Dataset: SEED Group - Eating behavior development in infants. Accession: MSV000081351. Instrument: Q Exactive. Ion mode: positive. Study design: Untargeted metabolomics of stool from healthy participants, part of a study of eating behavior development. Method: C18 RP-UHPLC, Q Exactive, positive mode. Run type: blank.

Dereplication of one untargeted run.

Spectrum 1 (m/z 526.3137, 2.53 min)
(341.3054; 100) = C21H41O3+;
(88.0393; 56) = C3H6NO2+;
(227.2007; 39) = C14H27O2+;
(155.0105; 37) = C3H8O5P+;
(106.0499; 29) = C3H8NO3+;
(57.0703; 14) = C4H9+;
(71.0857; 13) = C5H11+;
(85.1014; 12) = C6H13+;
(95.0854; 11) = C7H11+;
(421.2722; 11) = C21H42O6P+;
(342.3090; 10);
(60.0448; 10) = C2H6NO+;
(98.9843; 9) = H4O4P+;
(354.2988; 9) = C21H40NO3+;
(102.0914; 7) = C5H12NO+;
(173.0214; 6) = C3H10O6P+;
(89.0598; 6) = C4H9O2+;
(81.0701; 6) = C6H9+;
(109.1014; 5) = C8H13+;
(97.1014; 4) = C7H13+
Identity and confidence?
[M+H]+ of LPS 18:0, C24H48NO9P.

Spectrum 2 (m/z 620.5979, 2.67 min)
(262.2526; 100) = C18H32N+;
(264.2688; 40) = C18H34N+;
(236.2372; 17) = C16H30N+;
(250.2527; 12) = C17H32N+;
(280.2634; 6) = C18H34NO+;
(263.2564; 5);
(602.5862; 4);
(282.2777; 3)
Which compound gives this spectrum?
Cer 40:2;O2, C40H77NO3, [M+H]+; ceramide by its class-specific fragments.

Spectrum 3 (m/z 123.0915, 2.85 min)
(123.0917; 100) = C7H11N2+ precursor;
(95.0602; 7) = C5H7N2+ (C2H4 lost);
(82.0653; 7) = C5H8N+ (C2H3N lost);
(96.0808; 5) = C6H10N+ (HCN lost);
(81.0449; 4) = C4H5N2+ (C3H6 lost);
(83.0605; 4) = C4H7N2+ (C3H4 lost);
(107.0729; 3) = C7H9N+•;
(106.0654; 3) = C7H8N+ (NH3 lost);
(107.0603; 3) = C6H7N2+ (CH4 lost);
(96.0557; 2);
(80.0498; 2) = C5H6N+ (C2H5N lost);
(82.0401; 1);
(105.0698; 1);
(94.0651; 1) = C6H8N+ (CH3N lost);
(56.0498; 1) = C3H6N+ (C4H5N lost);
(79.0544; 1) = C6H7+ (CH4N2 lost);
(97.0763; 1) = C5H9N2+ (C2H2 lost);
(108.0682; 1) = C6H8N2+•;
(68.0497; 1) = C4H6N+ (C3H5N lost);
(54.0344; 1) = C3H4N+ (C4H7N lost);
(69.0452; 1) = C3H5N2+ (C4H6 lost);
(73.9585; 1);
(99.0551; 1);
(55.0293; 1) = C2H3N2+ (C5H8 lost);
(59.0271; 1);
(71.9979; 1)
Identity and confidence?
The ion is C7H11N2+.

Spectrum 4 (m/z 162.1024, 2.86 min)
(162.1023; 100) = C9H12N3+ precursor;
(135.0912; 4) = C8H11N2+ (HCN lost);
(145.0758; 3) = C9H9N2+ (NH3 lost);
(136.0869; 3) = C7H10N3+ (C2H2 lost);
(95.0408; 2)
What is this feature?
Likely formula C9H11N3 ([M+H]+, ion C9H12N3+).
Structure candidates for C9H11N3 [M+H]+, most likely first: 4,8-dimethyl-3,8a-dihydropyrido[3,2-d]pyrimidine, CC1=CC=NC2=C(C)NC=NC12, p=0.26 | N'-[4-[(E)-prop-1-enyl]-3-pyridinyl]methanimidamide, CC=Cc1ccncc1N=CN, p=0.04 | other, p=0.70

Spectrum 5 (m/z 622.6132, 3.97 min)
(264.2683; 100) = C18H34N+;
(236.2375; 17) = C16H30N+;
(282.2776; 10) = C18H36NO+;
(265.2721; 10);
(252.2687; 5) = C17H34N+
Identity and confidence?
Fragments are those of a ceramide. Mass fits Cer 18:1;O2/22:0, C40H79NO3, as [M+H]+.

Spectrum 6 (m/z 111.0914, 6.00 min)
(111.0916; 100) = C6H11N2+ precursor;
(70.0654; 20) = C4H8N+ (C2H3N lost);
(87.0040; 5);
(88.0042; 4);
(69.0450; 3) = C3H5N2+ (C3H6 lost);
(97.0095; 2);
(71.0606; 1) = C3H7N2+ (C3H4 lost);
(93.0447; 1);
(83.0604; 1) = C4H7N2+ (C2H4 lost);
(89.0020; 1);
(94.0651; 1)
Best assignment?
The ion is C6H11N2+.
